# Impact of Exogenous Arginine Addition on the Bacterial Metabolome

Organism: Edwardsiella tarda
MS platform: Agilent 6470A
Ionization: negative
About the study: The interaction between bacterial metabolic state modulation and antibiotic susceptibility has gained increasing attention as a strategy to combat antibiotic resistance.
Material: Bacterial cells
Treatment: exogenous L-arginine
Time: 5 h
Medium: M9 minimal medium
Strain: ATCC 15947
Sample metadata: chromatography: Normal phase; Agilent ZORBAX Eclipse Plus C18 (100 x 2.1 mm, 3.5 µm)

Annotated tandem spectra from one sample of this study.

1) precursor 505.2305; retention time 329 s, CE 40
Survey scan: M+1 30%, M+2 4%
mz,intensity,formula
113.0707,11,C5H9N2O-
119.0490,17,C8H7O-
130.0862,60,C6H12NO2-
143.1180,12,C7H15N2O-
232.1337,26,C14H18NO2-
240.1712,21,C12H22N3O2-
259.1083,13,C14H15N2O3-
374.1361,11,
390.2034,63,C20H28N3O5-
505.2309,100,precursor
Result: Ion C24H33N4O8-, likely [M-H]- of C24H34N4O8; structure open.

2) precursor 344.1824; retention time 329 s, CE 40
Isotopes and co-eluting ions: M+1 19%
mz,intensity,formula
98.0234,21,C4H4NO2-
109.0156,33,
115.0865,24,C5H11N2O-
116.0703,38,C5H10NO2-
130.0861,24,C6H12NO2-
166.0861,18,C9H12NO2-
217.7874,35,
309.1457,73,C15H21N2O5- (loss of H2O + NH3)
326.1718,100,C15H24N3O5- (loss of H2O)
344.1810,34,precursor
Result: Ion C15H26N3O6-, likely [M-H]- of C15H27N3O6; structure open.

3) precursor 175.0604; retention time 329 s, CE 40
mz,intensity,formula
59.0126,4,C2H3O2-
85.0646,40,C5H9O- (loss of C2H2O4)
113.0595,38,C6H9O2- (loss of CH2O3)
115.0388,95,C5H7O3- (loss of C2H4O2)
118.9650,28,
131.0701,11,C6H11O3- (loss of CO2)
146.9601,80,
154.9920,6,
157.0495,11,C7H9O4- (loss of H2O)
175.0603,100,precursor
Result: Composition C7H11O5-; not identified further.

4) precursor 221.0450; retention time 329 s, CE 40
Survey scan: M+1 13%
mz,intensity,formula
55.0177,10,C3H3O-
87.9240,12,
103.9190,23,
104.9946,7,
131.0491,9,C9H7O- (loss of C2H2O4)
133.0647,100,C9H9O- (loss of C2O4)
154.9915,20,
159.0441,11,C10H7O2- (loss of CH2O3)
177.0546,7,C10H9O3- (loss of CO2)
221.0442,16,precursor
Result: Ion C11H9O5-, likely [M-H]- of C11H10O5; structure open.
Structure candidates for C11H10O5 [M-H]-, most likely first: 10% 2-Succinylbenzoate, O=C(O)CCC(=O)c1ccccc1C(=O)O | 90% not listed

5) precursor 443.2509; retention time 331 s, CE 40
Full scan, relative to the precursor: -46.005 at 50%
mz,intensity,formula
74.0234,19,
88.0391,40,C3H6NO2-
127.0504,17,C5H7N2O2-
128.0342,20,C5H6NO3-
129.1021,25,C6H13N2O-
130.0858,25,C6H12NO2-
180.1022,35,C10H14NO2-
399.2595,19,C19H35N4O5- (loss of CO2)
425.2402,17,C20H33N4O6- (loss of H2O)
443.2477,100,precursor
Result: Composition C20H35N4O7-; not identified further. Class: Polypeptides. This ion alone may not settle the call.

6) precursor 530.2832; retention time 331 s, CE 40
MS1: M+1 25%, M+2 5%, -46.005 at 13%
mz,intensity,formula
88.0391,19,C3H6NO2-
128.0341,70,C5H6NO3-
130.0860,15,C6H12NO2-
180.1018,14,C10H14NO2-
197.1289,19,C10H17N2O2-
201.1238,11,C9H17N2O3-
219.1781,7,
241.1190,23,C11H17N2O4-
312.1563,8,C14H22N3O5-
530.2830,100,precursor
Result: Composition C23H40N5O9-; not identified further.

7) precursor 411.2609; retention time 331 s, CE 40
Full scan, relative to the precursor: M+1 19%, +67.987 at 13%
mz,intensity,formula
88.0392,75,C3H6NO2-
129.1020,14,C6H13N2O-
136.1116,5,C9H14N-
157.1331,9,C8H17N2O-
201.1230,6,C9H17N2O3-
209.1285,4,C11H17N2O2-
219.8546,9,
254.1874,15,C13H24N3O2-
322.2132,19,C17H28N3O3- (loss of C3H7NO2)
411.2615,100,precursor
Result: Composition C20H35N4O5-; not identified further.

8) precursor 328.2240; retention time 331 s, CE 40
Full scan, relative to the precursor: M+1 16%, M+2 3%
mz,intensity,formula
115.0864,6,C5H11N2O-
116.0705,53,C5H10NO2-
130.0857,5,C6H12NO2-
171.1491,10,C9H19N2O-
185.1651,9,C10H21N2O-
211.1446,9,C11H19N2O2-
284.2335,14,C15H30N3O2- (loss of CO2)
285.1461,11,
298.1411,6,
328.2238,100,precursor
Result: Ion C16H30N3O4-, likely [M-H]- of C16H31N3O4; structure open.

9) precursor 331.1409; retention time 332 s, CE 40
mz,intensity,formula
112.0865,11,C5H10N3-
143.0102,10,C4H3N2O4-
163.0167,10,
187.0004,7,
207.0061,10,
245.1291,11,C14H17N2O2- (loss of C2H2N2O2)
270.1246,21,C15H16N3O2- (loss of CH3NO2)
287.1508,100,C15H19N4O2- (loss of CO2)
288.1553,7,
331.1403,9,precursor
Result: Ion C16H19N4O4-, likely [M-H]- of C16H20N4O4; structure open.

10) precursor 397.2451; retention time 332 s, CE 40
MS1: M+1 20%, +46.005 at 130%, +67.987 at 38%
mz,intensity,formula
113.0706,9,C5H9N2O-
116.0704,19,C5H10NO2-
130.0862,40,C6H12NO2-
157.1335,11,C8H17N2O-
185.1655,6,C10H21N2O-
240.1710,6,C12H22N3O2-
254.1875,13,
282.2192,6,
380.1832,7,
397.2474,100,precursor
Result: Ion C19H33N4O5-, likely [M-H]- of C19H34N4O5; structure open. Class: Polypeptides.

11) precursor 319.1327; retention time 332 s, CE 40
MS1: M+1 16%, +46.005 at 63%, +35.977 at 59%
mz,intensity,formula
59.0126,65,C2H3O2-
70.0285,25,C3H4NO-
128.0703,29,C6H10NO2-
130.0320,30,C5H8NOS-
146.0811,62,C6H12NO3-
166.9920,19,
194.9869,18,
214.9932,24,
259.1115,20,C11H19N2O3S- (loss of C2H4O2)
277.1223,100,C11H21N2O4S- (loss of C2H2O)
Result: Composition C13H23N2O5S-; not identified further. Class: Carboxylic acids and derivatives.

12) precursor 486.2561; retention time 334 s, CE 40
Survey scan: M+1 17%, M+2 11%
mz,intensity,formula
88.0391,83,C3H6NO2-
96.0077,12,C4H2NO2-
110.0234,14,C5H4NO2-
116.0704,11,C5H10NO2-
130.0861,29,C6H12NO2-
153.0297,24,C6H5N2O3-
442.2665,13,C20H36N5O6- (loss of CO2)
451.2190,100,C21H31N4O7- (loss of H2O + NH3)
468.2446,77,C21H34N5O7- (loss of H2O)
486.2580,38,precursor
Result: Ion C21H36N5O8-, likely [M-H]- of C21H37N5O8; structure open.

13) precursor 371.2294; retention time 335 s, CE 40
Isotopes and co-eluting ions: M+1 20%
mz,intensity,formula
73.0393,11,C2H5N2O-
78.9579,8,
88.0391,29,C3H6NO2-
130.0861,42,C6H12NO2-
157.1335,6,C8H17N2O-
171.1015,7,C9H15O3-
180.1018,9,C10H14NO2-
199.1810,15,C11H23N2O-
354.2021,7,C17H28N3O5- (loss of NH3)
371.2295,100,precursor
Result: Ion C17H31N4O5-, likely [M-H]- of C17H32N4O5; structure open.

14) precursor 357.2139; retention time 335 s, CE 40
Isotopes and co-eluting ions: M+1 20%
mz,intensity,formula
98.0235,8,C4H4NO2-
130.0861,57,C6H12NO2-
167.0820,7,C8H11N2O2-
199.1807,16,C11H23N2O-
226.1194,19,C10H16N3O3-
241.0710,9,
243.1704,6,C12H23N2O3-
323.1604,11,
340.1869,15,C16H26N3O5- (loss of NH3)
357.2139,100,precursor
Result: Composition C16H29N4O5-; not identified further. Class: Polypeptides.

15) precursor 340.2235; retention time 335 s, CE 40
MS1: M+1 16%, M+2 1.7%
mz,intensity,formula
78.9578,3,
129.1023,4,C6H13N2O-
130.0861,31,C6H12NO2-
152.9947,5,
155.1178,9,C8H15N2O-
181.1333,2,
183.1493,30,C10H19N2O-
209.1293,5,C11H17N2O2-
227.1396,9,C11H19N2O3-
340.2238,100,precursor
Result: Tentative: diprotin A (C17H31N3O4, [M-H]-), CCC(C)C(N)C(=O)N1CCCC1C(=O)NC(C(=O)O)C(C)CC, or a close isomer.

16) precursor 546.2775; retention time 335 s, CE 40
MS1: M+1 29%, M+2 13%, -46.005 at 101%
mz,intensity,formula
98.0237,20,C4H4NO2-
130.0862,35,C6H12NO2-
143.1182,20,C7H15N2O-
209.0935,18,C10H13N2O3-
221.1262,26,
437.2035,30,C20H29N4O7-
467.2169,24,
511.2432,18,
528.2675,54,C23H38N5O9- (loss of H2O)
546.2790,100,precursor
Result: Composition C23H40N5O10-; not identified further. This ion alone may not settle the call.

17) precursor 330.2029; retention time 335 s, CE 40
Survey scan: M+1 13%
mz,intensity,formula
73.0394,6,C2H5N2O-
130.0861,66,C6H12NO2-
163.0162,6,
178.0492,6,C9H8NO3-
199.1076,6,C9H15N2O3-
199.1808,36,C11H23N2O-
256.2028,17,C13H26N3O2- (loss of C2H2O3)
287.1507,16,
300.1899,9,C14H26N3O4- (loss of CH2O)
330.2029,100,precursor
Result: Ion C15H28N3O5-, likely [M-H]- of C15H29N3O5; structure open.

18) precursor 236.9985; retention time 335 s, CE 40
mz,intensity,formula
57.0333,29,
92.9943,26,C3F3-
96.9587,23,
104.9942,39,C4F3-
132.9894,59,C5F3O-
152.9958,100,C5HF4O- (loss of CH2F2O2)
170.9864,25,
173.0021,46,C5H2F5O- (loss of CHFO2)
216.9904,48,C6H2F5O3- (loss of HF)
237.0011,44,
Result: Composition C6H3F6O3-; not identified further.

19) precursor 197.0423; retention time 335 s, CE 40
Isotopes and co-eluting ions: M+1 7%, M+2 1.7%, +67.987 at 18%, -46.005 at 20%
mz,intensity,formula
68.9942,3,
118.9917,3,
128.9946,10,
129.0546,100,C6H9O3- (loss of CHNaO2)
130.0579,4,
130.9911,2,
149.0012,5,
156.9898,7,
176.9959,11,
197.0428,2,precursor
Result: Composition C7H10NaO5-; not identified further. This ion alone may not settle the call.

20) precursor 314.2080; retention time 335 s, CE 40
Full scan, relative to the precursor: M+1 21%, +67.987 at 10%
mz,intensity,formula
87.0551,12,C3H7N2O-
91.0541,12,C7H7-
116.9945,7,C2HN2O4-
129.0542,10,C6H9O3-
130.0860,67,C6H12NO2-
163.0389,21,C9H7O3-
183.1133,11,C9H15N2O2-
199.1812,13,C11H23N2O-
270.2184,13,C14H28N3O2- (loss of CO2)
314.2082,100,precursor
Result: Ion C15H28N3O4-, likely [M-H]- of C15H29N3O4; structure open.

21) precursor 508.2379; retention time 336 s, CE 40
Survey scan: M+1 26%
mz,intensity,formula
78.9579,17,
116.9274,13,
222.9893,30,
276.0991,13,
319.1654,18,
362.1716,29,C18H24N3O5-
393.2119,13,
473.2055,22,
490.2301,100,C21H33N5NaO7- (loss of H2O)
508.2406,97,precursor
Result: Ion C21H35N5NaO8-, likely [M+Na-2H]- of C21H37N5O8; structure open. This ion alone may not settle the call.

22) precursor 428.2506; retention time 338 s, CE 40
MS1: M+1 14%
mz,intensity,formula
73.0395,9,C2H5N2O-
126.0184,14,C5H4NO3-
127.0501,12,C5H7N2O2-
130.0860,55,C6H12NO2-
143.1178,11,C7H15N2O-
167.0427,8,
220.8763,15,
256.2030,10,C13H26N3O2-
394.1998,8,
428.2522,100,precursor
Result: Ion C19H34N5O6-, likely [M-H]- of C19H35N5O6; structure open.

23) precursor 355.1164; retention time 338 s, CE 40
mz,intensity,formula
78.9578,16,O3P-
110.9839,14,CH4O4P-
125.0959,89,C8H13O-
167.0105,13,C4H8O5P-
186.1129,13,
187.0968,100,C9H15O4-
187.1158,22,
204.9888,23,
270.9795,16,
355.1144,77,precursor
Result: Ion C13H24O9P-, likely [M-H]- of C13H25O9P; structure open. Class: Glycerophospholipids.
Structure candidates for C13H25O9P [M-H]-, most likely first: 7% COP(=O)(O)OCC(O)COC(=O)CCCCCCCC(=O)O (in silico) | 3% COP(=O)(O)OCC(CO)OC(=O)CCCCCCCC(=O)O (in silico) | 90% not listed

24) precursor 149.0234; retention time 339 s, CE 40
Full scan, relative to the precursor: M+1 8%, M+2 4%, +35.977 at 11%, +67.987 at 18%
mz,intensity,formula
68.9945,4,
78.9987,4,
92.9944,4,
105.0333,52,C7H5O- (loss of CO2)
120.9894,4,
121.0282,100,C7H5O2- (loss of CO)
122.0317,4,
123.0436,9,
128.9944,9,
149.0232,55,precursor
Result: Composition C8H5O3-; not identified further.

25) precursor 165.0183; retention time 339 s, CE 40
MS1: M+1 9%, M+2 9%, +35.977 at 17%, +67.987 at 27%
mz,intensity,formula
78.9977,2,
94.9925,2,
99.0035,1,
116.9945,10,
121.0284,100,C7H5O2- (loss of CO2)
121.0651,2,
122.0315,3,
136.9311,3,
144.9894,8,
165.0181,20,precursor
Result: Ion C8H5O4-, likely [M-H]- of C8H6O4; structure open.
Structure candidates for C8H6O4 [M-H]-, most likely first: 28% Terephthalic acid, O=C(O)c1ccc(C(=O)O)cc1 | 72% not listed

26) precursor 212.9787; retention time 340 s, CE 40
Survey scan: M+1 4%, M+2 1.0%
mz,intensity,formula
72.9917,3,
116.9943,4,
128.9945,2,
144.9897,7,
164.9957,7,
168.9885,100,C3F7- (loss of CO2)
172.9847,5,
173.0027,3,
192.9906,15,
193.0098,4,
Result: C4HF7O2, seen as [M-H]-; assigned to PFBA, O=C(O)C(F)(F)C(F)(F)C(F)(F)F.
Structure candidates for C4HF7O2 [M-H]-, most likely first: 92% PFBA, O=C(O)C(F)(F)C(F)(F)C(F)(F)F | 8% not listed

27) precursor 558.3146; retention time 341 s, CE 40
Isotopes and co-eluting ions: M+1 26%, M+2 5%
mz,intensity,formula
116.0704,32,C5H10NO2-
127.0501,5,C5H7N2O2-
128.0342,6,C5H6NO3-
180.1021,37,C10H14NO2-
185.1652,7,C10H21N2O-
186.1238,11,C8H16N3O2-
223.1082,15,C11H15N2O3-
296.1975,8,C15H26N3O3-
340.1874,20,C16H26N3O5-
558.3149,100,precursor
Result: Ion C25H44N5O9-, likely [M-H]- of C25H45N5O9; structure open. Class: Carboxylic acids and derivatives.

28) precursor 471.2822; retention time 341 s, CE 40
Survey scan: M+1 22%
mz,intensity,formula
78.9580,10,
116.0706,26,C5H10NO2-
128.0343,29,C5H6NO3-
130.0863,26,C6H12NO2-
180.1020,30,C10H14NO2-
197.1289,10,C10H17N2O2-
219.2712,28,
241.1190,15,C11H17N2O4-
453.2746,15,
471.2827,100,precursor
Result: Ion C22H39N4O7-, likely [M-H]- of C22H40N4O7; structure open.

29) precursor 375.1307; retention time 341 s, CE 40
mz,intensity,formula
130.0862,3,
167.0108,5,
183.0049,3,
211.0001,3,
241.0727,4,
243.0595,4,C9H11N2O6-
243.0883,100,C12H11N4O2-
244.0903,3,
285.0979,4,C14H13N4O3- (loss of C3H6O3)
358.1488,5,
Result: Composition C17H19N4O6-; not identified further.

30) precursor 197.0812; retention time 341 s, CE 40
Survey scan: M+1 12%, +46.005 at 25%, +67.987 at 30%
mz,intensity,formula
68.9945,2,
128.9945,10,
129.0544,5,C6H9O3- (loss of C4H4O)
130.9913,2,
149.0010,4,
153.0911,100,C9H13O2- (loss of CO2)
154.0943,4,
156.9895,8,
176.9960,14,
197.0812,9,precursor
Result: Ion C10H13O4-, likely [M-H]- of C10H14O4; structure open.
Structure candidates for C10H14O4 [M-H]-, most likely first: 22% Camphanic acid, CC12CCC(C(=O)O)(OC1=O)C2(C)C | 78% not listed

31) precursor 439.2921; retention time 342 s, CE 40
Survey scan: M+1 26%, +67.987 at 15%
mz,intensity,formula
116.0705,16,C5H10NO2-
129.1017,5,C6H13N2O-
130.0861,37,C6H12NO2-
185.1658,10,C10H21N2O-
199.1805,5,C11H23N2O-
282.2195,15,
296.2324,5,C16H30N3O2-
308.1979,7,
420.9561,11,
439.2921,100,precursor
Result: Ion C22H39N4O5-, likely [M-H]- of C22H40N4O5; structure open.

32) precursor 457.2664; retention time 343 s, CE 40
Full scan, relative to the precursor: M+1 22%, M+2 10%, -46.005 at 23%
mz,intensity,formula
96.0076,19,
98.0235,40,C4H4NO2-
113.0342,12,C4H5N2O2-
116.0703,18,C5H10NO2-
130.0861,86,C6H12NO2-
131.0447,14,C4H7N2O3-
219.9064,26,
422.2288,100,C21H32N3O6- (loss of H2O + NH3)
439.2548,33,C21H35N4O6- (loss of H2O)
457.2665,78,precursor
Result: Composition C21H37N4O7-; not identified further.

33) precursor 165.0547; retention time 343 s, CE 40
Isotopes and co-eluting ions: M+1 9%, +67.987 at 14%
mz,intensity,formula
72.9918,23,C2HO3- (loss of C7H8)
93.0333,2,
103.0540,4,C8H7- (loss of CH2O3)
116.9944,6,
119.0490,28,C8H7O- (loss of CH2O2)
121.0282,13,
144.9895,4,
147.0442,100,C9H7O2- (loss of H2O)
148.0473,3,
165.0547,48,precursor
Result: 3-phenyllactic acid, C9H10O3, [M-H]-, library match (level 2). SMILES O=C(O)C(O)Cc1ccccc1 Ambiguous: Tropic acid (O=C(O)C(CO)c1ccccc1) fits too. (Phenylpropanoids and polyketides / Phenylpropanoic acids)

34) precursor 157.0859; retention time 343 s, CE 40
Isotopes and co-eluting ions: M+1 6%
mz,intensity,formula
89.0231,5,C3H5O3- (loss of C5H8)
92.9943,2,
111.0803,8,C7H11O- (loss of CH2O2)
113.0595,4,C6H9O2- (loss of C2H4O)
113.0958,11,C7H13O- (loss of CO2)
116.9944,8,
128.9945,4,
137.0011,7,
139.0754,4,C8H11O2- (loss of H2O)
157.0860,100,precursor
Result: Composition C8H13O3-; not identified further.

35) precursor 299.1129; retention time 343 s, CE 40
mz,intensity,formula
59.0126,94,C2H3O2-
135.0439,43,C8H7O2-
166.9913,5,
194.9865,5,
195.0068,6,
196.0508,36,
211.0612,5,C10H11O5- (loss of C4H8O2)
214.9924,5,
239.0569,100,C11H11O6- (loss of C3H8O)
240.0599,7,
Result: Composition C14H19O7-; not identified further.

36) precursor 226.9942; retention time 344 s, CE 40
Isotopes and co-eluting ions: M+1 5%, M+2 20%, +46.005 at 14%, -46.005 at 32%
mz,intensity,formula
92.9944,40,C3F3-
116.9944,13,C5F3-
142.9913,85,C4F5- (loss of CH2F2O2)
162.9977,100,C4HF6- (loss of CHFO2)
166.9921,17,C3HF6O- (loss of C2HFO)
178.9919,18,C4HF6O- (loss of CHFO)
186.9988,21,
206.9869,25,C5HF6O2- (loss of HF)
207.0061,17,
226.9936,29,precursor
Result: Composition C5H2F7O2-; not identified further.

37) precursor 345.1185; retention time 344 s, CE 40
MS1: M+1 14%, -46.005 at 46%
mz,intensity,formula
91.0542,6,C7H7-
116.9275,3,
135.0438,100,C8H7O2-
136.0474,4,
137.0199,3,
173.0016,3,
197.0027,4,
200.9971,5,
221.0030,3,
299.1143,4,C14H19O7- (loss of CH2O2)
Result: Composition C15H21O9-; not identified further.

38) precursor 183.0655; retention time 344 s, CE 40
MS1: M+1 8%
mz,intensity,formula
68.9944,4,
112.9843,5,
116.9945,10,
139.0446,1,
139.0756,100,C8H11O2- (loss of CO2)
140.0786,4,
154.9916,2,
162.9995,1,
183.0657,87,precursor
Result: Composition C9H11O4-; not identified further. This ion alone may not settle the call.
